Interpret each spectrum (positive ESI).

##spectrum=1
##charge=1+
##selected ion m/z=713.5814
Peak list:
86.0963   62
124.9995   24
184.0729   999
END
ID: No confident match or formula. Retention 18.9 min. Energy setting: 30.

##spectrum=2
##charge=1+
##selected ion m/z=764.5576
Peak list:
86.0963   102 C5H12N+
92.0091   27
102.1276   29
124.9998   28
184.0729   999 C5H15NO4P+
339.2893   20
623.5038   28
END
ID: Level 3: PC O-36:6 | C44H78NO7P | [M+H]+. Retention 19.0 min. Energy setting: 30.

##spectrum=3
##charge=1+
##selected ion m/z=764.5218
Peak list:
67.0542   41 C5H7+
69.0696   37
79.0543   27
81.0696   57 C6H9+
83.0849   22
86.0963   92 C5H12N+
91.0540   54 C7H7+
93.0699   35
95.0854   71 C7H11+
97.1010   20
102.1274   87 C6H16N+
109.1010   32
117.0699   21
121.1005   44 C9H13+
124.9993   35
131.0849   35
135.1162   28
184.0735   999 C5H15NO4P+
185.0767   74
337.2745   32
339.2896   52 C21H39O3+
575.5018   22
623.5062   91
END
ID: The ion is C43H75NO8P+. Confidence 1.00. Retention 18.8 min. Energy setting: 30.

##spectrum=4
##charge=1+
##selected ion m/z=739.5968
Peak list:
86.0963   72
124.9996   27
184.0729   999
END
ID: No annotation. Retention 18.9 min. Energy setting: 30.

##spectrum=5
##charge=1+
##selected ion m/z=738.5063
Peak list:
57.0700   394 C4H9+
67.0542   234 C5H7+
69.0699   82 C5H9+
71.0853   296 C5H11+
79.0541   148 C6H7+
81.0697   295 C6H9+
83.0853   131 C6H11+
85.1010   207 C6H13+
91.0541   219 C7H7+
92.0108   85
93.0696   226 C7H9+
95.0854   335 C7H11+
97.1011   78 C7H13+
105.0695   164 C8H9+
107.0855   97 C8H11+
109.1011   183 C8H13+
117.0697   142 C9H9+
119.0854   162 C9H11+
123.1166   79 C9H15+
131.0853   217 C10H11+
133.1002   116 C10H13+
145.1012   84 C11H13+
159.1167   96 C12H15+
184.0729   309 C5H15NO4P+
201.1637   102 C15H21+
239.2355   82 C16H31O+
313.2734   999 C19H37O3+
597.4858   797 C39H65O4+
END
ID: The ion is C41H73NO8P+. Class: Glycerophospholipids. Confidence 1.00. Retention 18.9 min. Energy setting: 30.

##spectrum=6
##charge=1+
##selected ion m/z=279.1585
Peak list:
57.0699   48 C4H9+
71.0854   56 C5H11+
149.0231   999 C8H5O3+
167.0337   40
END
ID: The ion is C16H23O4+. Confidence 1.00. Retention 19.0 min. Energy setting: 30.

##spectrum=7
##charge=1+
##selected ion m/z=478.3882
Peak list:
71.0854   30
88.1118   999 C5H14N+
END
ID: The ion is C29H52NO4+. Confidence 0.91. Retention 18.9 min. Energy setting: 30.

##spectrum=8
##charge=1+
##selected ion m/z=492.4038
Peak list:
57.0699   22
60.0808   37
85.1010   100 C6H13+
102.1276   999
END
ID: Best ion formula, uncertain: C30H54NO4+. Confidence 0.81. Retention 19.0 min. Energy setting: 30.

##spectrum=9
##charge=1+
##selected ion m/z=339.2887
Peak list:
55.0544   297 C4H7+
56.8903   104
57.0337   226 C3H5O+
57.0700   262 C4H9+
67.0543   288 C5H7+
69.0698   659 C5H9+
71.0856   166 C5H11+
81.0699   309 C6H9+
83.0856   354 C6H11+
84.9817   134
85.1010   188 C6H13+
92.0096   176
93.0701   189 C7H9+
95.0857   421 C7H11+
97.1011   253 C7H13+
107.0855   188 C8H11+
109.1011   226 C8H13+
121.0114   141
121.1011   309 C9H13+
134.1266   127
135.1168   225 C10H15+
224.0184   126
339.2887   999 C21H39O3+ (precursor)
END
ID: The ion is C21H39O3+. Confidence 1.00. Retention 18.9 min. Energy setting: 30.

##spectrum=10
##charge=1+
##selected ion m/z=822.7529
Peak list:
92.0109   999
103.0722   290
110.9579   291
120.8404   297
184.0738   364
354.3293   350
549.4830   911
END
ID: Not annotated. Retention 19.1 min. Energy setting: 30.

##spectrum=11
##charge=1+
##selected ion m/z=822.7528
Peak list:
67.0544   277 C5H7+
71.0853   356 C5H11+
74.0913   274
81.0697   382 C6H9+
91.9055   349
92.0072   999
94.0120   313
95.0863   359
146.9512   342
306.1644   376
339.8471   413
549.4834   500
551.5029   527 C35H67O4+
END
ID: [M+NH4]+ of TG 48:1, C51H96O6 (rule-based lipid annotation). Retention 18.9 min. Energy setting: 30.

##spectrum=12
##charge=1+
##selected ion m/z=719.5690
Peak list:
86.0962   71 C5H12N+
92.0072   20
92.0119   32
124.9995   32
184.0729   999 C5H15NO4P+
185.0766   31
END
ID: C39H80N2O7P+; most likely C39H79N2O7P as [M+H]+. No structure assigned. Confidence 0.91. Retention 18.8 min. Energy setting: 30.

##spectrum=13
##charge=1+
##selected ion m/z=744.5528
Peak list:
86.0962   51 C5H12N+
92.0113   42
124.9996   33
184.0728   999 C5H15NO4P+
END
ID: The ion is C41H79NO8P+. Class: Glycerophospholipids. Confidence 1.00. Retention 18.9 min. Energy setting: 30.

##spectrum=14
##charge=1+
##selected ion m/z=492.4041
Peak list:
60.0807   21
85.1011   96 C6H13+
92.0091   23
102.1276   999
END
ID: Best ion formula, uncertain: C30H54NO4+. Confidence 0.81. Retention 18.9 min. Energy setting: 30.

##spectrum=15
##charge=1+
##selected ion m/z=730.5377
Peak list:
86.0963   79 C5H12N+
92.0116   46
124.9997   43 C2H6O4P+
184.0728   999 C5H15NO4P+
386.3387   24
END
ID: Fragments are those of a phosphatidylcholine. Mass fits PC 32:2, C40H76NO8P, as [M+H]+. Retention 18.9 min. Energy setting: 30.

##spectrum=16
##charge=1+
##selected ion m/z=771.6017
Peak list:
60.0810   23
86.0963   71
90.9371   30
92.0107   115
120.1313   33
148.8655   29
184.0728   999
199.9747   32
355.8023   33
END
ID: Not annotated. Retention 18.8 min. Energy setting: 30.

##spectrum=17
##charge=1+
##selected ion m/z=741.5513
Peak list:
86.0963   478 C5H12N+
98.0372   220
146.9810   242 C2H5NaO4P+
176.0519   242
184.0731   543
288.7193   225
305.0954   226
324.2500   240 C17H35NNaO3+
348.8864   256
456.7922   260
558.4871   999 C36H64NO3+
682.4779   514 C36H70NNaO7P+ (C3H9N lost)
END
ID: C39H79N2NaO7P+; most likely C39H79N2O7P as [M+Na]+. No structure assigned. Confidence 0.92. Retention 18.8 min. Energy setting: 30.

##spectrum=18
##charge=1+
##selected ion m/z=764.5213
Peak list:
55.0542   157 C4H7+
67.0540   338 C5H7+
69.0699   284 C5H9+
79.0540   249 C6H7+
81.0697   418 C6H9+
83.0853   203 C6H11+
86.0963   130 C5H12N+
91.0539   288 C7H7+
93.0697   302 C7H9+
95.0853   479 C7H11+
97.1011   209 C7H13+
102.1275   241 C6H16N+
105.0695   209 C8H9+
107.0855   164 C8H11+
109.1011   273 C8H13+
117.0696   117 C9H9+
119.0854   226 C9H11+
121.1012   319 C9H13+
123.1166   112 C9H15+
131.0853   260 C10H11+
135.1167   218 C10H15+
145.1012   130 C11H13+
146.9816   160
159.1168   99 C12H15+
184.0727   908 C5H15NO4P+
328.2633   107 C22H34NO+
339.2893   999 C21H39O3+
623.5005   763
END
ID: The ion is C43H75NO8P+. Class: Glycerophospholipids. Confidence 1.00. Retention 19.0 min. Energy setting: 30.

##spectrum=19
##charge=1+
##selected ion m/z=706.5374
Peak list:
86.0961   65 C5H12N+
92.0095   26
184.0728   999 C5H15NO4P+
END
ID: Fragments are those of a phosphatidylcholine. Mass fits PC 30:0, C38H76NO8P, as [M+H]+. Retention 19.0 min. Energy setting: 30.

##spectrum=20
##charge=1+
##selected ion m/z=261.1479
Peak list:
57.0700   165 C4H9+
71.0853   155 C5H11+
121.0289   39
149.0229   999 C8H5O3+
END
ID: The ion is C16H21O3+. Confidence 1.00. Retention 19.0 min. Energy setting: 30.

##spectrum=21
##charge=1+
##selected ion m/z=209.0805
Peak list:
149.0230   999 C8H5O3+ (C3H8O lost)
167.0335   22
END
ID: C11H13O4+; most likely C11H12O4 as [M+H]+. No structure assigned. Class: Benzene and substituted derivatives. Confidence 1.00. Retention 18.9 min. Energy setting: 30.
Chance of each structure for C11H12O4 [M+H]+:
- 2-propoxycarbonylbenzoic acid, CCCOC(=O)c1ccccc1C(=O)O (27%)
- none of these (73%)

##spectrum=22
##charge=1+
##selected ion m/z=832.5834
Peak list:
86.0962   83 C5H12N+
92.0114   41
124.9997   44 C2H6O4P+
184.0728   999 C5H15NO4P+
END
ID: [M+H]+ of PC 40:7, C48H82NO8P (rule-based lipid annotation). Retention 18.9 min. Energy setting: 30.

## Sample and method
Organism or sample type: Mus musculus
Mass spectrometer: Thermo Q Exactive Orbitrap
Run details: dose: 100 uM; time: 96 h; material: differentiated adipocytes (cultured cells); genotype: Bckdha knockout; strain: 3T3-L1; treatment: iso-FA 16:0[D7] tracer; cobalamin: 500 nM
Title: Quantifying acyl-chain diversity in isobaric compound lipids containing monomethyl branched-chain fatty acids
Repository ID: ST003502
